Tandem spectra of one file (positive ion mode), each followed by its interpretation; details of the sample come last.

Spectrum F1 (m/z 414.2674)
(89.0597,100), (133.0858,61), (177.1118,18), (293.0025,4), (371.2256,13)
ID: Composition C18H40NO9+; not identified further. Class: Organooxygen compounds. Confidence 0.99. Eluted at 2.5 min.
Assigned peaks: 89.0597 = C4H9O2+; 133.0858 = C6H13O3+; 177.1118 = C8H17O4+
Ranked candidates: C=COCCOCCOCCOCCOCCOCCOCCOCCO as [M+NH4]+ 0.45; NCCOCCOCCOCCOCCOCCOCCOCCOCCO as [M+H]+ 0.21; CCCC(=O)OCCOCCOCCOCCOCCOCCOCCO as [M+NH4]+ 0.04; none of these 0.30

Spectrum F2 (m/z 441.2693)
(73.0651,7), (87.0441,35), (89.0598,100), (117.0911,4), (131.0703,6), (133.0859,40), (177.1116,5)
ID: Composition C20H41O10+; not identified further. Class: Organooxygen compounds. Confidence 1.00. Eluted at 3.2 min.
Assigned peaks: 73.0651 = C4H9O+; 87.0441 = C4H7O2+; 89.0598 = C4H9O2+; 117.0911 = C6H13O2+; 131.0703 = C6H11O3+; 133.0859 = C6H13O3+; 177.1116 = C8H17O4+
Ranked candidates: decaethylene glycol, OCCOCCOCCOCCOCCOCCOCCOCCOCCOCCO as [M+H-H2O]+ 0.20; CCOCCOCCOCCOCCOCCOCCOCCOCCC(=O)OC as [M+H]+ 0.10; C=COCCOCCOCCOCCOCCOCCOCCOCCOCCO as [M+H]+ (in silico) 0.07; 1,4,7,10,13,16,19,22,25,28-decaoxacyclotriacontane, C1COCCOCCOCCOCCOCCOCCOCCOCCOCCO1 as [M+H]+ 0.05; none of these 0.58

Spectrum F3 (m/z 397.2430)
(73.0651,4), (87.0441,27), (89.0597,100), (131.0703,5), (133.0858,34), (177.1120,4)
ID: Best ion formula, uncertain: C18H37O9+. Confidence 0.90. Eluted at 3.1 min.
Assigned peaks: 73.0651 = C4H9O+; 87.0441 = C4H7O2+; 89.0597 = C4H9O2+; 131.0703 = C6H11O3+; 133.0858 = C6H13O3+; 177.1120 = C8H17O4+
Ranked candidates: Nonaethylene glycol, OCCOCCOCCOCCOCCOCCOCCOCCOCCO as [M+H-H2O]+ 0.29; C=COCCOCCOCCOCCOCCOCCOCCOCCO as [M+H]+ 0.23; 1,4,7,10,13,16,19,22,25-nonaoxacycloheptacosane, C1COCCOCCOCCOCCOCCOCCOCCOCCO1 as [M+H]+ 0.11; CCOCCOCCOCCOCCOCCOCCOCCC(=O)OC as [M+H]+ 0.06; none of these 0.31

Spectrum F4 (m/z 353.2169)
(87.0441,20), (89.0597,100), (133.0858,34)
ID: Composition C16H33O8+; not identified further. Confidence 1.00. Eluted at 2.9 min.
Assigned peaks: 87.0441 = C4H7O2+; 89.0597 = C4H9O2+; 133.0858 = C6H13O3+
Ranked candidates: Octaethylene glycol, OCCOCCOCCOCCOCCOCCOCCOCCO as [M+H-H2O]+ 0.40; 1,4,7,10,13,16,19,22-octaoxacyclotetracosane, C1COCCOCCOCCOCCOCCOCCOCCO1 as [M+H]+ 0.39; none of these 0.21

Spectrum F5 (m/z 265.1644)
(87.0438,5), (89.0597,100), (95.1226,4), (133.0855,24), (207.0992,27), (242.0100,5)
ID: Composition C12H25O6+; not identified further. Confidence 1.00. Eluted at 2.7 min.
Assigned peaks: 87.0438 = C4H7O2+ (loss of C8H18O4); 89.0597 = C4H9O2+ (loss of C8H16O4); 133.0855 = C6H13O3+ (loss of C6H12O3)
Ranked candidates: 18-Crown-6, C1COCCOCCOCCOCCOCCO1 as [M+H]+ 0.43; Hexaethylene glycol, OCCOCCOCCOCCOCCOCCO as [M+H-H2O]+ 0.41; none of these 0.16

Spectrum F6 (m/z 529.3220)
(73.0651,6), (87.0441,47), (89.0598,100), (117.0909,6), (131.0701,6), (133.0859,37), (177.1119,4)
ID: Composition C24H49O12+; not identified further. Confidence 0.98. Eluted at 3.2 min.
Assigned peaks: 73.0651 = C4H9O+; 87.0441 = C4H7O2+; 89.0598 = C4H9O2+; 117.0909 = C6H13O2+; 131.0701 = C6H11O3+; 133.0859 = C6H13O3+; 177.1119 = C8H17O4+
Ranked candidates: dodecaethylene glycol, OCCOCCOCCOCCOCCOCCOCCOCCOCCOCCOCCOCCO as [M+H-H2O]+ 0.25; C=COCCOCCOCCOCCOCCOCCOCCOCCOCCOCCOCCO as [M+H]+ 0.23; CCOCCOCCOCCOCCOCCOCCOCCOCCOCCOCCC(=O)OC as [M+H]+ 0.09; 18-Crown-6, C1COCCOCCOCCOCCOCCO1 as [2M+H]+ 0.04; C1COCCOCCOCCOCCOCCOCCOCCOCCOCCOCCOCCO1 as [M+H]+ 0.03; none of these 0.36

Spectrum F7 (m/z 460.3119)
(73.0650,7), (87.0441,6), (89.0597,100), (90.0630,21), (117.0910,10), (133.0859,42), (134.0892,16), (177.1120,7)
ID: C20H46NO10+; most likely C20H42O10 as [M+NH4]+. No structure assigned. Class: Organooxygen compounds. Confidence 0.95. Eluted at 3.2 min.
Assigned peaks: 73.0650 = C4H9O+; 87.0441 = C4H7O2+; 89.0597 = C4H9O2+; 117.0910 = C6H13O2+; 133.0859 = C6H13O3+; 177.1120 = C8H17O4+
Ranked candidates for C20H42O10 [M+NH4]+: OCCOCCOCCOCCOCCCCOCCOCCOCCOCCO 0.48; PEG-10EO, CCOCCOCCOCCOCCOCCOCCOCCOCCOCCO 0.08; none of these 0.44

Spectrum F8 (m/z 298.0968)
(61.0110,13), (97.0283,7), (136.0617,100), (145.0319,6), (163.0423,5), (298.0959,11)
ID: [M+H]+, C11H15N5O3S, CSCC1OC(n2cnc3c(N)ncnc32)C(O)C1O, 5'-methylthioadenosine [level 2]. Class: 5-deoxyribonucleosides. Eluted at 0.9 min.
Assigned peaks: 61.0110 = C2H5S+; 97.0283 = C5H5O2+; 136.0617 = C5H6N5+ protonated adenine; 145.0319 = C6H9O2S+ (loss of C5H7N5O); 163.0423 = C6H11O3S+ (loss of C5H5N5); 298.0959 = precursor

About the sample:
Source given for the study: environmental samples
Mass spectrometer: Q Exactive
Method: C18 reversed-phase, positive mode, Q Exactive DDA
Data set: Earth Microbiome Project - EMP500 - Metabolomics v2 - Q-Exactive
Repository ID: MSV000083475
